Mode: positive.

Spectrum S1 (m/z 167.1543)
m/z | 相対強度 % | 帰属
84.0644 | 2 | 
94.0896 | 2 | 
112.0062 | 2 | 
117.9952 | 3 | 
122.0965 | 11 | C8H12N+ (loss of C2H7N)
124.1128 | 2 | C8H14N+ (loss of C2H5N)
126.1277 | 6 | C8H16N+ (loss of C2H3N)
139.1230 | 9 | C8H15N2+ (loss of C2H4)
150.1274 | 2 | C10H16N+ (loss of NH3)
167.1543 | 100 | precursor
Call: The ion is C10H19N2+. (p = 1.00). Eluted at 81.6 min.

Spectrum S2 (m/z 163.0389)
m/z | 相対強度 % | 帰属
133.0284 | 100 | C8H5O2+ (loss of CH2O)
135.0441 | 21 | C8H7O2+ (loss of CO)
163.0390 | 10 | precursor
Call: The ion is C9H7O3+. (p = 0.97). Eluted at 65.3 min.

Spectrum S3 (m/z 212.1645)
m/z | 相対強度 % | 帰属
85.0648 | 6 | C5H9O+
110.0600 | 2 | 
166.1591 | 24 | C11H20N+ (loss of CH2O2)
184.1696 | 100 | C11H22NO+ (loss of CO)
194.1170 | 2 | 
194.1539 | 62 | C12H20NO+ (loss of H2O)
212.1646 | 29 | precursor
Call: The ion is C12H22NO2+. (p = 0.99). Eluted at 65.4 min.

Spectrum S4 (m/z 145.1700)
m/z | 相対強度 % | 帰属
68.0791 | 2 | 
72.0807 | 7 | C4H10N+ (loss of C4H11N)
72.0941 | 2 | 
72.9789 | 2 | 
90.9918 | 2 | 
94.0986 | 2 | 
100.1120 | 100 | C6H14N+ (loss of C2H7N)
101.0034 | 6 | 
103.9556 | 7 | 
114.9802 | 8 | 
116.9753 | 4 | 
116.9957 | 18 | 
117.9950 | 11 | 
128.0706 | 32 | 
128.1434 | 93 | C8H18N+ (loss of NH3)
136.0057 | 4 | 
140.9957 | 13 | 
141.9837 | 4 | 
Call: Likely formula C8H20N2 ([M+H]+, ion C8H21N2+). (p = 0.97). Eluted at 81.8 min.

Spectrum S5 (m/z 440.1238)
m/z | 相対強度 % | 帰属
202.0499 | 4 | C11H8NO3+
265.0606 | 1 | C15H9N2O3+
331.0714 | 1 | C19H11N2O4+
355.2228 | 1 | 
366.0874 | 2 | C22H12N3O3+ (loss of C3H6O2)
394.0822 | 3 | C23H12N3O4+ (loss of C2H6O)
395.0661 | 2 | 
395.1241 | 7 | C24H17N3O3+•
412.0931 | 23 | C23H14N3O5+ (loss of C2H4)
422.1138 | 17 | C25H16N3O4+ (loss of H2O)
422.3009 | 1 | 
440.1240 | 100 | precursor
Call: Likely formula C25H17N3O5 ([M+H]+, ion C25H18N3O5+). (p = 0.92). Eluted at 62.8 min.

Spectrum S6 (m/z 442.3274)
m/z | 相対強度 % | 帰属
198.1492 | 12 | C11H20NO2+
210.1493 | 8 | C12H20NO2+
227.1759 | 3 | 
228.1598 | 3 | 
245.1864 | 17 | C12H25N2O3+
297.2541 | 6 | C17H33N2O2+
314.2808 | 3 | 
336.2287 | 4 | 
337.2127 | 36 | 
355.2233 | 26 | C18H31N2O5+ (loss of C5H13N)
406.3072 | 3 | 
424.3176 | 100 | C23H42N3O4+ (loss of H2O)
425.3213 | 10 | 
442.3282 | 33 | precursor
Call: Likely formula C23H43N3O5 ([M+H]+, ion C23H44N3O5+). (p = 0.95). Eluted at 62.2 min.

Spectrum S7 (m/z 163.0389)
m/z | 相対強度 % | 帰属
133.0284 | 100 | C8H5O2+ (loss of CH2O)
135.0441 | 19 | C8H7O2+ (loss of CO)
163.0389 | 8 | precursor
Call: The ion is C9H7O3+. (p = 0.97). Eluted at 64.8 min.

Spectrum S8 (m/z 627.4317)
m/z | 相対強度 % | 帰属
210.1497 | 13 | C12H20NO2+
259.2026 | 9 | C13H27N2O3+
336.2293 | 7 | C18H30N3O3+
337.2133 | 35 | C18H29N2O4+
368.2558 | 6 | 
369.2396 | 56 | C19H33N2O5+
370.2430 | 9 | 
436.3186 | 7 | 
467.3607 | 18 | 
468.3444 | 29 | 
469.3482 | 6 | 
563.3826 | 11 | C30H51N4O6+ (loss of C2H8O2)
577.3985 | 6 | C31H53N4O6+ (loss of CH6O2)
595.4089 | 84 | C31H55N4O7+ (loss of CH4O)
596.4120 | 23 | 
609.4246 | 30 | C32H57N4O7+ (loss of H2O)
610.4278 | 8 | 
627.4344 | 100 | precursor
Call: Likely formula C32H58N4O8 ([M+H]+, ion C32H59N4O8+). (p = 0.99). Eluted at 65.5 min.
Ranked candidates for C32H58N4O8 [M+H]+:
  0.15 COC(=O)CCCCC(=O)NCCCCCCNC(=O)CCCCC(=O)NCCCCCCNC(=O)CCCCC(=O)OC (in silico)
  0.85 other

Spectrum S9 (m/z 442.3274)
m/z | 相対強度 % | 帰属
198.1489 | 6 | C11H20NO2+
210.1490 | 3 | 
245.1861 | 11 | C12H25N2O3+
297.2536 | 3 | 
314.2802 | 2 | 
337.2123 | 21 | 
355.2229 | 22 | C18H31N2O5+ (loss of C5H13N)
395.0666 | 5 | 
413.0773 | 27 | 
414.0804 | 3 | 
423.1173 | 6 | 
424.3171 | 100 | C23H42N3O4+ (loss of H2O)
425.3210 | 5 | 
442.3274 | 96 | precursor
Call: Likely formula C23H43N3O5 ([M+H]+, ion C23H44N3O5+). (p = 0.93). Eluted at 62.9 min.

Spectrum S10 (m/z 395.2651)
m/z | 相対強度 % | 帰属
170.1540 | 9 | C10H20NO+
198.1234 | 3 | 
198.1488 | 45 | C11H20NO2+
280.1656 | 4 | 
290.1500 | 2 | 
307.1766 | 3 | 
308.1603 | 100 | C15H22N3O4+ (loss of C5H13N)
377.1132 | 7 | 
377.2549 | 15 | C20H33N4O3+ (loss of H2O)
395.2652 | 30 | precursor
Call: The ion is C20H35N4O4+. (p = 0.92). Eluted at 66.2 min.

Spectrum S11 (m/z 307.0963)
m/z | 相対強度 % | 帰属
121.0285 | 86 | C7H5O2+
180.1384 | 8 | 
213.0547 | 100 | C13H9O3+ (loss of C6H6O)
235.0392 | 2 | 
278.0812 | 2 | 
307.0965 | 91 | precursor
Call: Likely formula C19H14O4 ([M+H]+, ion C19H15O4+). (p = 0.97). Eluted at 75.1 min.

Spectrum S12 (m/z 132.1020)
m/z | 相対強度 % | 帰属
51.0287 | 6 | 
53.9902 | 5 | 
62.0873 | 6 | 
69.9896 | 5 | 
88.0756 | 100 | C4H10NO+ (loss of C2H4O)
92.0996 | 6 | 
96.9038 | 7 | 
112.9187 | 6 | 
114.0114 | 6 | 
114.0915 | 12 | C6H12NO+ (loss of H2O)
117.9943 | 7 | 
Call: Likely formula C6H13NO2 ([M+H]+, ion C6H14NO2+). (p = 0.94). Eluted at 90.6 min.

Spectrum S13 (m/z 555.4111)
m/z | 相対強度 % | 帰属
198.1500 | 7 | C11H20NO2+
210.1502 | 7 | C12H20NO2+
297.2554 | 8 | C17H33N2O2+
314.2821 | 34 | 
336.2301 | 7 | 
337.2141 | 33 | C18H29N2O4+
340.2613 | 6 | 
341.2454 | 5 | C18H33N2O4+
355.2249 | 11 | C18H31N2O5+
358.2720 | 46 | 
406.3086 | 4 | 
423.3358 | 4 | 
424.3194 | 100 | 
467.3256 | 4 | C24H43N4O5+ (loss of C5H12O)
468.3094 | 31 | C24H42N3O6+ (loss of C5H13N)
537.4040 | 60 | C29H53N4O5+ (loss of H2O)
538.4073 | 4 | 
555.4146 | 40 | precursor
Call: Likely formula C29H54N4O6 ([M+H]+, ion C29H55N4O6+). (p = 0.98). Eluted at 64.3 min.

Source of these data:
Source given for the study: environmental samples
Mass spectrometer: LTQ Orbitrap Velos Pro
Study design: Stream water from hydraulic-fracturing-impacted and unimpacted streams was amended with the biocide DBNPA and incubated in microcosms. The study looks for DBNPA degradation products and brominated by-products over time in biotic and abiotic microcosms.
Material: stream water
Health: hydraulic fracturing impacted
Treatment: DBNPA biocide
Microcosm type: abiotic
Time: day 0
Setting: Laurel stream
Data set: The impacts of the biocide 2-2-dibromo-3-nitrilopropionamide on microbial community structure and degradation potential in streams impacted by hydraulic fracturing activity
